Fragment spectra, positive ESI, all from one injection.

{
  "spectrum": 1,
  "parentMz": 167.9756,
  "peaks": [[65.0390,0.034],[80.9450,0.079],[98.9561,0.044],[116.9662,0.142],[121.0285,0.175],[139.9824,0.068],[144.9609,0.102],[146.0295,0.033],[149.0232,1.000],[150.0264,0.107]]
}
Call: No annotation. Elutes at 1.6 min.

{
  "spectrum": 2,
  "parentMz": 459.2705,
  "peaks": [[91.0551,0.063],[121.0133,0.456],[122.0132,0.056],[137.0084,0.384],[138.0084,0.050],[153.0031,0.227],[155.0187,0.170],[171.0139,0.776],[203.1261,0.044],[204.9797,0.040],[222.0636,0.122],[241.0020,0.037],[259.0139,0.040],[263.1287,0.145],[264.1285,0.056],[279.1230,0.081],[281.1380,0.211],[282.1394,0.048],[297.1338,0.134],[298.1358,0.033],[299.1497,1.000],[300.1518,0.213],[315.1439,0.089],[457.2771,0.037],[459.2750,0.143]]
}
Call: No annotation. Elutes at 7.5 min.

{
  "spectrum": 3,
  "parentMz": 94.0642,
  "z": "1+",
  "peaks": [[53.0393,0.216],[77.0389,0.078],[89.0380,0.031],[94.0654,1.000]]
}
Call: Composition C6H8N+; not identified further. (p = 1.00). Elutes at 6.4 min.
Annotated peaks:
  m/z 53.0393 C4H5+ (loss of C2H3N)
  m/z 77.0389 C6H5+ (loss of NH3)
  m/z 94.0654 precursor

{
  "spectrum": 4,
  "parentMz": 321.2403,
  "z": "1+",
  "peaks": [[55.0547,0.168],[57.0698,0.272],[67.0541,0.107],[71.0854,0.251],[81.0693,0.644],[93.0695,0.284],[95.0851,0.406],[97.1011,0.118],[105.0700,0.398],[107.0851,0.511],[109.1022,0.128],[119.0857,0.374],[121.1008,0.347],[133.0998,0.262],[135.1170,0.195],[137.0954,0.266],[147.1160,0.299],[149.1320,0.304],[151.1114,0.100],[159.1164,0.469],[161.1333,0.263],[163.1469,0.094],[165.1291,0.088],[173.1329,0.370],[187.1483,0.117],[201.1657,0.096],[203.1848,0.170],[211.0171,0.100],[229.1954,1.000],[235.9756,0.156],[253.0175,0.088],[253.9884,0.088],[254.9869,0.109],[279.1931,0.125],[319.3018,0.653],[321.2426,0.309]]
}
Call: Composition C20H33O3+; not identified further. (p = 1.00). Elutes at 8.1 min.
Annotated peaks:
  m/z 55.0547 C4H7+
  m/z 57.0698 C4H9+
  m/z 67.0541 C5H7+
  m/z 71.0854 C5H11+
  m/z 81.0693 C6H9+
  m/z 93.0695 C7H9+
  m/z 95.0851 C7H11+
  m/z 97.1011 C7H13+
  m/z 105.0700 C8H9+
  m/z 107.0851 C8H11+
  m/z 109.1022 C8H13+
  m/z 119.0857 C9H11+
  m/z 121.1008 C9H13+
  m/z 135.1170 C10H15+
  m/z 137.0954 C9H13O+
  m/z 147.1160 C11H15+
  m/z 149.1320 C11H17+
  m/z 151.1114 C10H15O+
  m/z 159.1164 C12H15+
  m/z 161.1333 C12H17+
  m/z 173.1329 C13H17+
  m/z 187.1483 C14H19+
  m/z 229.1954 C17H25+ (loss of C3H8O3)
  m/z 321.2426 precursor

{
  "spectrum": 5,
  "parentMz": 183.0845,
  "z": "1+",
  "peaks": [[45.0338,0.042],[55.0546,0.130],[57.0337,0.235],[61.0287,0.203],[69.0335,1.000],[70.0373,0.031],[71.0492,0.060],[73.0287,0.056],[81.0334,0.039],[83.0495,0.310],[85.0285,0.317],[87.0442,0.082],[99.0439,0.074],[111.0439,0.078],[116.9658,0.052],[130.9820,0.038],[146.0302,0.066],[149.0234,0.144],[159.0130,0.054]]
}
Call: Tentative: Mannitol (C6H14O6, [M+H]+), OCC(O)C(O)C(O)C(O)CO, or a close isomer. Class: Organooxygen compounds. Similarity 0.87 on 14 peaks. Elutes at 0.8 min.
Annotated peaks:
  m/z 55.0546 C4H7+
  m/z 57.0337 C3H5O+
  m/z 61.0287 C2H5O2+
  m/z 69.0335 C4H5O+
  m/z 71.0492 C4H7O+
  m/z 73.0287 C3H5O2+
  m/z 81.0334 C5H5O+
  m/z 83.0495 C5H7O+
  m/z 85.0285 C4H5O2+ (loss of C2H10O4)
  m/z 87.0442 C4H7O2+ (loss of C2H8O4)
  m/z 99.0439 C5H7O2+ (loss of CH8O4)
  m/z 111.0439 C6H7O2+ (loss of H8O4)

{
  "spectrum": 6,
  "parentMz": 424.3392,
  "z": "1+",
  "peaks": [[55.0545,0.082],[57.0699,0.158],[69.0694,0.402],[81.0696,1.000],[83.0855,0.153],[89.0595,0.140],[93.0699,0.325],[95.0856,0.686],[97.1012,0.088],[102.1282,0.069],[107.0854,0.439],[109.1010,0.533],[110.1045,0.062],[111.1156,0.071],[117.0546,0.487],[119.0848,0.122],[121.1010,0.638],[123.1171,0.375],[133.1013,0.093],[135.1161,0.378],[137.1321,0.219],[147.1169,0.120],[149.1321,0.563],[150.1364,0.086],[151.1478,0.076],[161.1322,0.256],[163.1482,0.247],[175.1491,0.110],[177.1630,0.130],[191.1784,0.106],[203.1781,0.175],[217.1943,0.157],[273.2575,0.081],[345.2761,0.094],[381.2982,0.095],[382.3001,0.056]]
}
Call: Ion C25H46NO4+, likely [M+NH4]+ of C25H42O4; structure open. Likely class: Prenol lipids. (p = 0.95). Elutes at 10.2 min.
Annotated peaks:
  m/z 55.0545 C4H7+
  m/z 57.0699 C4H9+
  m/z 69.0694 C5H9+
  m/z 81.0696 C6H9+
  m/z 83.0855 C6H11+
  m/z 93.0699 C7H9+
  m/z 95.0856 C7H11+
  m/z 97.1012 C7H13+
  m/z 107.0854 C8H11+
  m/z 109.1010 C8H13+
  m/z 117.0546 C5H9O3+
  m/z 119.0848 C9H11+
  m/z 121.1010 C9H13+
  m/z 123.1171 C9H15+
  m/z 133.1013 C10H13+
  m/z 135.1161 C10H15+
  m/z 137.1321 C10H17+
  m/z 147.1169 C11H15+
  m/z 149.1321 C11H17+
  m/z 151.1478 C11H19+
  m/z 161.1322 C12H17+
  m/z 163.1482 C12H19+
  m/z 175.1491 C13H19+
  m/z 177.1630 C13H21+
  m/z 191.1784 C14H23+
  m/z 217.1943 C16H25+
  m/z 273.2575 C20H33+
  m/z 381.2982 C23H41O4+ (loss of C2H5N)

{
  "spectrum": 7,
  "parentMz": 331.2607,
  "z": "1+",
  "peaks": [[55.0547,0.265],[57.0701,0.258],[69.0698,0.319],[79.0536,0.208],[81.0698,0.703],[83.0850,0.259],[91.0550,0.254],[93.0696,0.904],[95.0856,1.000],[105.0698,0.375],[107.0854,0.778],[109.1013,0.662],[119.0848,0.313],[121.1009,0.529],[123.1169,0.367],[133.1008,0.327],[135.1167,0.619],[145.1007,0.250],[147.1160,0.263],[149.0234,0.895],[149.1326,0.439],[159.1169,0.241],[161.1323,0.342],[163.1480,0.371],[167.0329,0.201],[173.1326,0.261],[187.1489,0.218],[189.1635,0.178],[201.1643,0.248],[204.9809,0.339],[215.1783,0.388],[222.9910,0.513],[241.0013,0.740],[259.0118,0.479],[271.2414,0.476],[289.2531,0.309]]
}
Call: Composition C22H35O2+; not identified further. (p = 0.99). Elutes at 9.1 min.
Annotated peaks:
  m/z 55.0547 C4H7+
  m/z 57.0701 C4H9+
  m/z 69.0698 C5H9+
  m/z 79.0536 C6H7+
  m/z 81.0698 C6H9+
  m/z 83.0850 C6H11+
  m/z 91.0550 C7H7+
  m/z 93.0696 C7H9+
  m/z 95.0856 C7H11+
  m/z 105.0698 C8H9+
  m/z 107.0854 C8H11+
  m/z 109.1013 C8H13+
  m/z 119.0848 C9H11+
  m/z 121.1009 C9H13+
  m/z 123.1169 C9H15+
  m/z 133.1008 C10H13+
  m/z 135.1167 C10H15+
  m/z 145.1007 C11H13+
  m/z 147.1160 C11H15+
  m/z 149.1326 C11H17+
  m/z 159.1169 C12H15+
  m/z 161.1323 C12H17+
  m/z 163.1480 C12H19+
  m/z 173.1326 C13H17+
  m/z 187.1489 C14H19+
  m/z 189.1635 C14H21+
  m/z 201.1643 C15H21+
  m/z 215.1783 C16H23+
  m/z 271.2414 C20H31+ (loss of C2H4O2)
  m/z 289.2531 C20H33O+ (loss of C2H2O)

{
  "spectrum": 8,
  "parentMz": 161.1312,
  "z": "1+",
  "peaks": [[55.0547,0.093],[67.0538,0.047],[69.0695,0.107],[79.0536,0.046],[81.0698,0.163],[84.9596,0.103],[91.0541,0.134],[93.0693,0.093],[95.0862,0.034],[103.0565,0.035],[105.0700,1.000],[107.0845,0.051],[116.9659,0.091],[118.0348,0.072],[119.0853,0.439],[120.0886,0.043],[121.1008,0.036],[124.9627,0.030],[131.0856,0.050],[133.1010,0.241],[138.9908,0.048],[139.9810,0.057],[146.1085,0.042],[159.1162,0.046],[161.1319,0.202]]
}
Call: Composition C12H17+; not identified further. (p = 0.99). Elutes at 6.7 min.
Annotated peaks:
  m/z 55.0547 C4H7+
  m/z 67.0538 C5H7+ (loss of C7H10)
  m/z 69.0695 C5H9+ (loss of C7H8)
  m/z 79.0536 C6H7+ (loss of C6H10)
  m/z 81.0698 C6H9+ (loss of C6H8)
  m/z 91.0541 C7H7+ (loss of C5H10)
  m/z 93.0693 C7H9+ (loss of C5H8)
  m/z 105.0700 C8H9+ (loss of C4H8)
  m/z 119.0853 C9H11+ (loss of C3H6)
  m/z 131.0856 C10H11+ (loss of C2H6)
  m/z 133.1010 C10H13+ (loss of C2H4)
  m/z 161.1319 precursor

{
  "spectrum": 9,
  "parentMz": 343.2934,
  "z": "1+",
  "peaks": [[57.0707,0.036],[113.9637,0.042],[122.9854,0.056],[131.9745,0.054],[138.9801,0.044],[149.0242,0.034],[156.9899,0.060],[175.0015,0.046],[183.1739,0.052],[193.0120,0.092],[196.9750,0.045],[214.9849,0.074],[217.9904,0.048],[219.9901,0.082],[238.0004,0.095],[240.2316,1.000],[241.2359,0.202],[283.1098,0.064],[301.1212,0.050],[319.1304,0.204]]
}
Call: Composition C19H39N2O3+; not identified further. (p = 1.00). Elutes at 7.5 min.
Annotated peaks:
  m/z 183.1739 C12H23O+
  m/z 240.2316 C15H30NO+

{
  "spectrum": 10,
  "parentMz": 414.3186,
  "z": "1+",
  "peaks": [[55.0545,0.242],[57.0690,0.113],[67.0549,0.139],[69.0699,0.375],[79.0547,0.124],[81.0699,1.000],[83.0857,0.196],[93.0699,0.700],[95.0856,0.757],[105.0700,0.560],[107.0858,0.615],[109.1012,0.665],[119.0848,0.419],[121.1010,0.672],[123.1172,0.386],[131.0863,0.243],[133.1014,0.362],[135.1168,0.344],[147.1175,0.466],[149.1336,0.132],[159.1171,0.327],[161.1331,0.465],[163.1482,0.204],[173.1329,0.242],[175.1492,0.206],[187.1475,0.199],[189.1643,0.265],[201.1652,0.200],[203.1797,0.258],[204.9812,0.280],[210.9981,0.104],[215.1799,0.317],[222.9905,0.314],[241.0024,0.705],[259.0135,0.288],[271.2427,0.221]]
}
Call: Ion C23H44NO5+, likely [M+NH4]+ of C23H40O5; structure open. Likely class: Prenol lipids. (p = 0.94). Elutes at 8.5 min.
Annotated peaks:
  m/z 55.0545 C4H7+
  m/z 57.0690 C4H9+
  m/z 67.0549 C5H7+
  m/z 69.0699 C5H9+
  m/z 79.0547 C6H7+
  m/z 81.0699 C6H9+
  m/z 83.0857 C6H11+
  m/z 93.0699 C7H9+
  m/z 95.0856 C7H11+
  m/z 105.0700 C8H9+
  m/z 107.0858 C8H11+
  m/z 109.1012 C8H13+
  m/z 119.0848 C9H11+
  m/z 121.1010 C9H13+
  m/z 123.1172 C9H15+
  m/z 131.0863 C10H11+
  m/z 133.1014 C10H13+
  m/z 135.1168 C10H15+
  m/z 147.1175 C11H15+
  m/z 159.1171 C12H15+
  m/z 161.1331 C12H17+
  m/z 163.1482 C12H19+
  m/z 173.1329 C13H17+
  m/z 175.1492 C13H19+
  m/z 187.1475 C14H19+
  m/z 189.1643 C14H21+
  m/z 203.1797 C15H23+
  m/z 215.1799 C16H23+
  m/z 271.2427 C20H31+

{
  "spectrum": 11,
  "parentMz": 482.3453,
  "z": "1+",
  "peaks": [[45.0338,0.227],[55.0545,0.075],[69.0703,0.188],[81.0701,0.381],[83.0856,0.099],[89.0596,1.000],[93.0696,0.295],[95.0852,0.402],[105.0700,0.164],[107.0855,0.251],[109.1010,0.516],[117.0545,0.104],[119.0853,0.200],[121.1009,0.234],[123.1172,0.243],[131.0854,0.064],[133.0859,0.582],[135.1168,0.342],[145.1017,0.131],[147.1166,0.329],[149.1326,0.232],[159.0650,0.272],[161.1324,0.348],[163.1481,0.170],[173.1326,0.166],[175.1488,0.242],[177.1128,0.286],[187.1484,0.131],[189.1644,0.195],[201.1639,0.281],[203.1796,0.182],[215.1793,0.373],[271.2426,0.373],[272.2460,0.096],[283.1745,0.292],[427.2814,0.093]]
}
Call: Ion C27H48NO6+, likely [M+NH4]+ of C27H44O6; structure open. Likely class: Prenol lipids. (p = 0.91). Elutes at 9.5 min.
Annotated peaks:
  m/z 45.0338 C2H5O+
  m/z 55.0545 C4H7+
  m/z 69.0703 C5H9+
  m/z 81.0701 C6H9+
  m/z 83.0856 C6H11+
  m/z 93.0696 C7H9+
  m/z 95.0852 C7H11+
  m/z 105.0700 C8H9+
  m/z 107.0855 C8H11+
  m/z 109.1010 C8H13+
  m/z 117.0545 C5H9O3+
  m/z 119.0853 C9H11+
  m/z 121.1009 C9H13+
  m/z 123.1172 C9H15+
  m/z 131.0854 C10H11+
  m/z 135.1168 C10H15+
  m/z 145.1017 C11H13+
  m/z 147.1166 C11H15+
  m/z 149.1326 C11H17+
  m/z 159.0650 C7H11O4+
  m/z 161.1324 C12H17+
  m/z 163.1481 C12H19+
  m/z 173.1326 C13H17+
  m/z 175.1488 C13H19+
  m/z 187.1484 C14H19+
  m/z 189.1644 C14H21+
  m/z 201.1639 C15H21+
  m/z 203.1796 C15H23+
  m/z 215.1793 C16H23+
  m/z 271.2426 C20H31+

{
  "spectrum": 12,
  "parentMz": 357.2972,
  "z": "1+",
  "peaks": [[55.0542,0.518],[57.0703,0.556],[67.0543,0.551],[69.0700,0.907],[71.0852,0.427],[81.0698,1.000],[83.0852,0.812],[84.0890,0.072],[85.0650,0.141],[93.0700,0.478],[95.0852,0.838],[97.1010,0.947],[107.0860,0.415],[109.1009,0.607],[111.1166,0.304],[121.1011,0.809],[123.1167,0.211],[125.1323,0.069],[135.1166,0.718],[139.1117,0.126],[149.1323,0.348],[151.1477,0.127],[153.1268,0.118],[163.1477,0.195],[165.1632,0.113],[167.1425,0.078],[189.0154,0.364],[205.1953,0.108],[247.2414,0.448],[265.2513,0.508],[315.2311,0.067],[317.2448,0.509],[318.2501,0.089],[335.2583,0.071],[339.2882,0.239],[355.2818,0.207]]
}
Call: [M+H]+ of MG 18:1, C21H40O4. (p = 0.95). Elutes at 9.8 min.
Annotated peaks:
  m/z 55.0542 C4H7+
  m/z 57.0703 C4H9+
  m/z 67.0543 C5H7+
  m/z 69.0700 C5H9+
  m/z 71.0852 C5H11+
  m/z 81.0698 C6H9+
  m/z 83.0852 C6H11+
  m/z 85.0650 C5H9O+
  m/z 93.0700 C7H9+
  m/z 95.0852 C7H11+
  m/z 97.1010 C7H13+
  m/z 107.0860 C8H11+
  m/z 109.1009 C8H13+
  m/z 111.1166 C8H15+
  m/z 121.1011 C9H13+
  m/z 123.1167 C9H15+
  m/z 125.1323 C9H17+
  m/z 135.1166 C10H15+
  m/z 139.1117 C9H15O+
  m/z 149.1323 C11H17+
  m/z 151.1477 C11H19+
  m/z 153.1268 C10H17O+
  m/z 163.1477 C12H19+
  m/z 165.1632 C12H21+
  m/z 167.1425 C11H19O+
  m/z 247.2414 C18H31+
  m/z 265.2513 C18H33O+ (loss of C3H8O3)
  m/z 339.2882 C21H39O3+ (loss of H2O)

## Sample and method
Organism: Taonia atomaria
MS platform: LCMS-qTOF
Preparation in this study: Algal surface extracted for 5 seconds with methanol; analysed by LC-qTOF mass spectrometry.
Sample metadata: extract: methanol, 5 s surface rinse; material: algal surface extract
Dataset: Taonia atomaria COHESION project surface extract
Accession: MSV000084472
